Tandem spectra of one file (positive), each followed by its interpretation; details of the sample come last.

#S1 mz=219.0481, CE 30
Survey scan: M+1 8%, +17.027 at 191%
53.039 : 19 [C4H5+]; 95.049 : 72 [C6H7O+]; 105.045 : 23; 116.094 : 2; 120.081 : 5; 140.091 : 2;
141.001 : 89 [C6H5O2S+ loss of C6H6]; 202.222 : 2; 208.118 : 2; 219.048 : 100 [C12H11O2S+ precursor]
Identity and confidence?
Ion C12H11O2S+, likely [M+H]+ of C12H10O2S; structure open. Class: Benzene and substituted derivatives. Retention time: 6.2 min.
Ranked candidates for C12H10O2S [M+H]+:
- Diphenylsulfone, O=S(=O)(c1ccccc1)c1ccccc1 45%
- not listed 55%

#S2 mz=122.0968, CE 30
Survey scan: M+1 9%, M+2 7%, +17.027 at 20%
79.054 : 1 [C6H7+ loss of C2H5N]; 81.070 : 1 [C6H9+ loss of C2H3N]; 107.073 : 1 [C7H9N+•]; 122.097 : 100 [C8H12N+ precursor]
Best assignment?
The ion is C8H12N+. Retention time: 6.2 min.

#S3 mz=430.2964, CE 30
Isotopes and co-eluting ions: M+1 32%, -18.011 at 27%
76.040 : 39 [C2H6NO2+]; 81.070 : 7 [C6H9+]; 93.070 : 6 [C7H9+]; 95.086 : 5 [C7H11+]; 107.086 : 14 [C8H11+]; 109.102 : 5 [C8H13+];
119.085 : 10 [C9H11+]; 121.101 : 5 [C9H13+]; 131.085 : 6 [C10H11+]; 133.101 : 10 [C10H13+]; 135.117 : 5 [C10H15+]; 145.101 : 7 [C11H13+];
147.117 : 6 [C11H15+]; 158.082 : 19 [C7H12NO3+]; 159.118 : 17 [C12H15+]; 161.132 : 14 [C12H17+]; 173.132 : 5 [C13H17+]; 185.133 : 12 [C14H17+];
187.148 : 5 [C14H19+]; 199.149 : 20 [C15H19+]; 209.134 : 22 [C16H17+]; 211.148 : 7 [C16H19+]; 213.165 : 21 [C16H21+]; 215.182 : 4;
223.149 : 4 [C17H19+]; 227.144 : 18 [C16H19O+]; 227.180 : 7 [C17H23+]; 239.180 : 6 [C18H23+]; 263.180 : 4; 304.188 : 5;
309.258 : 24 [C23H33+]; 319.244 : 39 [C24H31+]; 337.254 : 78 [C24H33O+ loss of C2H7NO3]; 355.266 : 30; 412.286 : 100 [C26H38NO3+ loss of H2O]; 430.296 : 48 [C26H40NO4+ precursor]
What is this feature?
The ion is C26H40NO4+. Class: Steroids and steroid derivatives. Retention time: 6.1 min.

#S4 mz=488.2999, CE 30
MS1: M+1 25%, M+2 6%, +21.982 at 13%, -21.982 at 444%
98.021 : 1 [C2H5NNaO2+]; 122.070 : 1; 122.079 : 1; 413.267 : 7 [C24H38NaO4+ loss of C2H5NO2]; 470.290 : 7 [C26H41NNaO5+ loss of H2O]; 488.300 : 100 [C26H43NNaO6+ precursor]
Which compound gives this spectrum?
glycocholic acid, CC(CCC(=O)NCC(=O)O)C1CCC2C3C(O)CC4CC(O)CCC4(C)C3CC(O)C12C or a close isomer (C26H43NO6, [M+Na]+). Class: Steroids and steroid derivatives. Retention time: 6.2 min.
Ranked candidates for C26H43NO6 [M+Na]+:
- glycocholic acid, CC(CCC(=O)NCC(=O)O)C1CCC2C3C(O)CC4CC(O)CCC4(C)C3CC(O)C12C 36%
- glycohyocholic acid, CC(CCC(=O)NCC(=O)O)C1CCC2C3C(O)C(O)C4CC(O)CCC4(C)C3CCC12C 8%
- CC(CCC(=O)NCC(=O)O)C1CCC2C3CC(O)C4CC(O)CCC4(C)C3CC(O)C12C 7%
- CC(CCC(=O)NCC(=O)O)C1CCC2C3(O)CCC4CC(O)CCC4(C)C3CC(O)C12C 5%
- not listed 44%

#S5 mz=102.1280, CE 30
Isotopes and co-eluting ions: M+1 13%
58.065 : 3 [C3H8N+ loss of C3H8]; 60.081 : 36 [C3H10N+ loss of C3H6]; 74.060 : 2; 74.096 : 10 [C4H12N+ loss of C2H4]; 102.128 : 100 [C6H16N+ precursor]
Best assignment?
The ion is C6H16N+. Retention time: 6.1 min.

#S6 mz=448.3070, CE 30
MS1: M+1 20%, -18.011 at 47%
76.040 : 30 [C2H6NO2+]; 81.070 : 4 [C6H9+]; 85.065 : 6 [C5H9O+]; 93.070 : 4 [C7H9+]; 95.086 : 3 [C7H11+]; 107.086 : 4 [C8H11+];
119.086 : 3 [C9H11+]; 133.102 : 9 [C10H13+]; 135.117 : 8 [C10H15+]; 145.101 : 10 [C11H13+]; 147.117 : 6 [C11H15+]; 157.102 : 7 [C12H13+];
158.082 : 13 [C7H12NO3+ from *C(C)CCC(=O)NCC(=O)O]; 159.118 : 13 [C12H15+]; 161.133 : 7 [C12H17+]; 185.133 : 8 [C14H17+]; 197.134 : 3 [C15H17+]; 199.149 : 15 [C15H19+];
209.133 : 35 [C16H17+]; 211.149 : 10 [C16H19+]; 213.165 : 14 [C16H21+]; 223.149 : 7 [C17H19+]; 225.165 : 3 [C17H21+]; 227.144 : 29 [C16H19O+];
227.179 : 7 [C17H23+]; 229.159 : 8 [C16H21O+]; 237.164 : 7 [C18H21+]; 255.175 : 7; 304.193 : 4; 319.243 : 48 [C24H31+];
337.254 : 75 [C24H33O+]; 355.265 : 8 [C24H35O2+ loss of C2H7NO3]; 412.286 : 100 [C26H38NO3+ loss of 2 H2O]; 412.348 : 4; 430.298 : 28 [C26H40NO4+ loss of H2O]; 448.305 : 9 [C26H42NO5+ precursor]
Identity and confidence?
Putatively glycocholic acid (C26H43NO6, [M+H-H2O]+): CC(CCC(=O)NCC(=O)O)C1CCC2C3C(O)CC4CC(O)CCC4(C)C3CC(O)C12C. Belongs to Steroids and steroid derivatives. Retention time: 6.2 min.

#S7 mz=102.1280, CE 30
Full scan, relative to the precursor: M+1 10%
57.070 : 2 [C4H9+ loss of C2H7N]; 58.066 : 6 [C3H8N+ loss of C3H8]; 60.081 : 40 [C3H10N+ loss of C3H6]; 72.081 : 2 [C4H10N+ loss of C2H6]; 74.060 : 3; 74.096 : 9 [C4H12N+ loss of C2H4];
93.127 : 2; 102.128 : 100 [C6H16N+ precursor]
Annotation?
The ion is C6H16N+. Class: Organonitrogen compounds. Retention time: 6.2 min.

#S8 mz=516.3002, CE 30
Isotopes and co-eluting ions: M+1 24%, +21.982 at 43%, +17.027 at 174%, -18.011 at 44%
81.070 : 2; 126.022 : 100 [C2H8NO3S+]; 145.101 : 2; 147.117 : 6 [C11H15+]; 159.117 : 11 [C12H15+]; 161.133 : 10 [C12H17+];
175.111 : 2; 185.134 : 2; 199.149 : 8 [C15H19+]; 208.064 : 7 [C7H14NO4S+]; 209.134 : 2; 213.165 : 3;
227.144 : 3; 257.228 : 2; 309.259 : 3; 319.243 : 12 [C24H31+]; 337.253 : 28 [C24H33O+]; 355.264 : 29 [C24H35O2+];
462.269 : 39 [C26H40NO4S+ loss of 3 H2O]; 480.279 : 57 [C26H42NO5S+ loss of 2 H2O]; 498.287 : 3
Best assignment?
Ion C26H46NO7S+, likely [M+H]+ of C26H45NO7S; structure open. Class: Steroids and steroid derivatives. Retention time: 6.2 min.
Ranked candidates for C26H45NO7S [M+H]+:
- taurohyocholic acid, CC(CCC(=O)NCCS(=O)(=O)O)C1CCC2C3C(O)C(O)C4CC(O)CCC4(C)C3CCC12C 30%
- CC(CCC(=O)NCCS(=O)(=O)O)C1CCC2C3(O)CCC4CC(O)CCC4(C)C3CC(O)C12C 5%
- CC(CCC(=O)NCCS(=O)(=O)O)C1CCC2C3CC(O)C4CC(O)CCC4(C)C3CC(O)C12C 3%
- not listed 62%

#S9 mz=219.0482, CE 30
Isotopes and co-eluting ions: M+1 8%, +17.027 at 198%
53.039 : 14 [C4H5+]; 77.039 : 2; 95.049 : 62 [C6H7O+]; 105.045 : 23; 141.001 : 95 [C6H5O2S+ loss of C6H6]; 219.048 : 100 [C12H11O2S+ precursor]
What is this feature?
The ion is C12H11O2S+. Class: Benzene and substituted derivatives. Retention time: 6.2 min.

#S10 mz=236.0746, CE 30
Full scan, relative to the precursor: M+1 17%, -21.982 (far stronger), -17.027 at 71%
141.001 : 26 [C6H5O2S+ loss of C6H9N]; 219.048 : 100 [C12H11O2S+ loss of NH3]; 226.766 : 6
Which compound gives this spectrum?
The ion is C12H14NO2S+. Retention time: 6.2 min.

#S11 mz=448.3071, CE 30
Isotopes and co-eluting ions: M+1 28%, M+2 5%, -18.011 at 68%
76.040 : 24 [C2H6NO2+]; 81.070 : 4 [C6H9+]; 85.065 : 4 [C5H9O+]; 95.086 : 5 [C7H11+]; 105.070 : 3 [C8H9+]; 107.086 : 6 [C8H11+];
119.086 : 4 [C9H11+]; 133.102 : 3 [C10H13+]; 145.102 : 5 [C11H13+]; 147.117 : 4 [C11H15+]; 157.102 : 4 [C12H13+]; 158.082 : 17 [C7H12NO3+ from *C(C)CCC(=O)NCC(=O)O];
159.117 : 8 [C12H15+]; 161.133 : 4 [C12H17+]; 171.118 : 4 [C13H15+]; 183.117 : 4 [C14H15+]; 185.133 : 5 [C14H17+]; 199.149 : 11 [C15H19+];
201.164 : 3 [C15H21+]; 209.133 : 21 [C16H17+]; 211.149 : 8 [C16H19+]; 213.164 : 17 [C16H21+]; 223.149 : 4 [C17H19+]; 225.165 : 6 [C17H21+];
227.144 : 19 [C16H19O+]; 227.180 : 10 [C17H23+]; 229.159 : 4 [C16H21O+]; 241.160 : 4 [C17H21O+]; 241.196 : 6 [C18H25+]; 243.175 : 4;
293.227 : 4; 295.243 : 5 [C22H31+]; 319.243 : 35 [C24H31+]; 337.254 : 62 [C24H33O+]; 412.286 : 100 [C26H38NO3+ loss of 2 H2O]; 430.296 : 15 [C26H40NO4+ loss of H2O]
Best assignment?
[M+H-H2O]+ of glycocholic acid (C26H43NO6); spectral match. CC(CCC(=O)NCC(=O)O)C1CCC2C3C(O)CC4CC(O)CCC4(C)C3CC(O)C12C A positional isomer or stereoisomer could give the same spectrum. Retention time: 6.3 min.

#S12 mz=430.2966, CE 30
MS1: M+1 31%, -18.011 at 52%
76.040 : 37 [C2H6NO2+]; 81.070 : 6 [C6H9+]; 93.070 : 6 [C7H9+]; 95.086 : 6 [C7H11+]; 107.085 : 9 [C8H11+]; 109.101 : 6 [C8H13+];
119.086 : 6 [C9H11+]; 121.101 : 6 [C9H13+]; 131.086 : 6 [C10H11+]; 133.101 : 6 [C10H13+]; 135.117 : 6 [C10H15+]; 145.101 : 8 [C11H13+];
147.117 : 8 [C11H15+]; 157.101 : 6 [C12H13+]; 158.082 : 22 [C7H12NO3+]; 159.117 : 13 [C12H15+]; 161.133 : 10 [C12H17+]; 173.133 : 6 [C13H17+];
185.132 : 6 [C14H17+]; 187.149 : 9 [C14H19+]; 199.149 : 18 [C15H19+]; 209.133 : 25 [C16H17+]; 211.149 : 12 [C16H19+]; 213.165 : 14 [C16H21+];
223.148 : 6 [C17H19+]; 225.164 : 7 [C17H21+]; 227.144 : 27 [C16H19O+]; 227.180 : 10 [C17H23+]; 229.160 : 12 [C16H21O+]; 243.174 : 6 [C17H23O+];
255.174 : 6 [C18H23O+]; 319.243 : 44 [C24H31+]; 337.253 : 80 [C24H33O+ loss of C2H7NO3]; 355.266 : 11; 412.286 : 100 [C26H38NO3+ loss of H2O]; 430.296 : 29 [C26H40NO4+ precursor]
Best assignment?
The ion is C26H40NO4+. Class: Steroids and steroid derivatives. Retention time: 6.2 min.

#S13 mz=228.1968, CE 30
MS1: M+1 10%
67.055 : 16 [C5H7+]; 81.070 : 48 [C6H9+]; 83.086 : 43 [C6H11+]; 95.086 : 100 [C7H11+]; 97.102 : 20 [C7H13+]; 109.102 : 72 [C8H13+];
109.109 : 10; 112.051 : 38; 133.101 : 13 [C10H13+ loss of C3H13NO2]; 141.001 : 41; 175.148 : 88 [C13H19+ loss of 2 H2O + NH3]; 193.159 : 14 [C13H21O+ loss of H2O + NH3];
228.198 : 16 [C13H26NO2+ precursor]
What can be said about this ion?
The ion is C13H26NO2+. Retention time: 6.2 min.

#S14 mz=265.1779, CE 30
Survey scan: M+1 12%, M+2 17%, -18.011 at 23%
59.061 : 100 [C2H7N2+]; 84.044 : 8 [C4H6NO+]; 91.054 : 4; 101.071 : 3; 103.105 : 2; 124.087 : 28 [C6H10N3+];
125.082 : 2; 129.066 : 4; 130.050 : 48; 136.076 : 4; 142.098 : 3; 147.077 : 4;
148.087 : 22 [C8H10N3+]; 165.114 : 44 [C8H13N4+]; 166.098 : 12 [C8H12N3O+ loss of C4H9N3]; 206.141 : 98 [C10H16N5+ loss of C2H5NO]; 206.163 : 2; 207.103 : 3;
207.125 : 99 [C10H15N4O+ loss of C2H6N2]; 265.178 : 8 [C12H21N6O+ precursor]
Which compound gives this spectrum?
The ion is C12H21N6O+. Another ion of the same compound would help confirm this. Retention time: 6.2 min.

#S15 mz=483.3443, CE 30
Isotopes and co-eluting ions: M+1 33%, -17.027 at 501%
76.039 : 10 [C2H6NO2+]; 158.081 : 7 [C7H12NO3+]; 159.118 : 3 [C12H15+]; 199.149 : 5 [C15H19+]; 209.133 : 8 [C16H17+]; 211.150 : 3;
213.164 : 7 [C16H21+]; 227.144 : 12 [C16H19O+]; 227.180 : 4 [C17H23+]; 295.243 : 3; 319.243 : 19 [C24H31+]; 337.254 : 49 [C24H33O+];
412.286 : 100 [C26H38NO3+ loss of H9NO3]; 430.296 : 43 [C26H40NO4+ loss of 2 H2O + NH3]; 448.306 : 13; 466.316 : 10
Annotation?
Level 3: C26H43NO6 | [M+NH4]+ | glycocholic acid or isomer | CC(CCC(=O)NCC(=O)O)C1CCC2C3C(O)CC4CC(O)CCC4(C)C3CC(O)C12C. (Steroids and steroid derivatives). Retention time: 6.2 min.

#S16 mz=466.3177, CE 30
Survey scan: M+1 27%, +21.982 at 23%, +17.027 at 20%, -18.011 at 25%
76.040 : 23 [C2H6NO2+]; 81.070 : 3 [C6H9+]; 85.065 : 3 [C5H9O+]; 95.086 : 3 [C7H11+]; 107.086 : 5 [C8H11+]; 119.086 : 3 [C9H11+];
121.102 : 3 [C9H13+]; 133.102 : 4 [C10H13+]; 145.102 : 4 [C11H13+]; 147.117 : 5 [C11H15+]; 157.102 : 4 [C12H13+]; 158.081 : 14 [C7H12NO3+ from *C(C)CCC(=O)NCC(=O)O];
159.117 : 7 [C12H15+]; 161.133 : 3 [C12H17+]; 171.118 : 3 [C13H15+]; 173.133 : 3 [C13H17+]; 185.133 : 4 [C14H17+]; 199.148 : 10 [C15H19+];
209.133 : 19 [C16H17+]; 211.149 : 8 [C16H19+]; 213.165 : 12 [C16H21+]; 223.149 : 4 [C17H19+]; 225.164 : 5 [C17H21+]; 227.144 : 17 [C16H19O+];
227.180 : 7 [C17H23+]; 229.159 : 3; 237.164 : 3 [C18H21+]; 241.161 : 3; 241.196 : 4 [C18H25+]; 295.243 : 3;
319.243 : 29 [C24H31+]; 337.253 : 58 [C24H33O+]; 355.262 : 3; 412.286 : 100 [C26H38NO3+ loss of 3 H2O]; 430.296 : 21 [C26H40NO4+ loss of 2 H2O]; 448.306 : 3
What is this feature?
[M+H]+, C26H43NO6, CC(CCC(=O)NCC(=O)O)C1CCC2C3C(O)CC4CC(O)CCC4(C)C3CC(O)C12C, glycocholic acid [level 2]. Retention time: 6.2 min.

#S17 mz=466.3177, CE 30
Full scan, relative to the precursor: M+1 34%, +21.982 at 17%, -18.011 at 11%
76.040 : 24 [C2H6NO2+]; 87.864 : 3; 107.086 : 7; 121.102 : 4; 147.117 : 5; 157.103 : 7;
158.081 : 19 [C7H12NO3+ from *C(C)CCC(=O)NCC(=O)O]; 159.116 : 6 [C12H15+]; 160.966 : 4; 199.149 : 6 [C15H19+]; 209.133 : 18 [C16H17+]; 213.164 : 6 [C16H21+];
227.143 : 17 [C16H19O+]; 241.196 : 6 [C18H25+]; 255.210 : 6; 257.226 : 5; 295.242 : 4; 300.760 : 4;
319.244 : 36; 337.254 : 57 [C24H33O+]; 412.286 : 100 [C26H38NO3+ loss of 3 H2O]; 430.297 : 34 [C26H40NO4+ loss of 2 H2O]
What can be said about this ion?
Putatively glycocholic acid (C26H43NO6, [M+H]+): CC(CCC(=O)NCC(=O)O)C1CCC2C3C(O)CC4CC(O)CCC4(C)C3CC(O)C12C. Retention time: 6.2 min.

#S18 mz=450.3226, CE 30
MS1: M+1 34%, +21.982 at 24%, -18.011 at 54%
76.039 : 16 [C2H6NO2+]; 146.829 : 7; 321.258 : 11 [C24H33+]; 339.268 : 35 [C24H35O+]; 414.301 : 100 [C26H40NO3+ loss of 2 H2O]
Identity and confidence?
glycodeoxycholic acid, CC(CCC(=O)NCC(=O)O)C1CCC2C3CCC4CC(O)CCC4(C)C3CC(O)C12C or a close isomer (C26H43NO5, [M+H]+). Class: Steroids and steroid derivatives. Retention time: 6.2 min.
Ranked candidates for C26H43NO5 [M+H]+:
- glycodeoxycholic acid, CC(CCC(=O)NCC(=O)O)C1CCC2C3CCC4CC(O)CCC4(C)C3CC(O)C12C 16%
- Glycoursodeoxycholic acid, CC(CCC(=O)NCC(=O)O)C1CCC2C3C(O)CC4CC(O)CCC4(C)C3CCC12C 6%
- not listed 78%

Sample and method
Species: Homo sapiens
MS platform: Thermo Q Exactive Plus Orbitrap
Sample metadata: method: HILIC, positive mode; time: time point 20; material: jejunum lumen supernatant; factor: Time point 20
Title: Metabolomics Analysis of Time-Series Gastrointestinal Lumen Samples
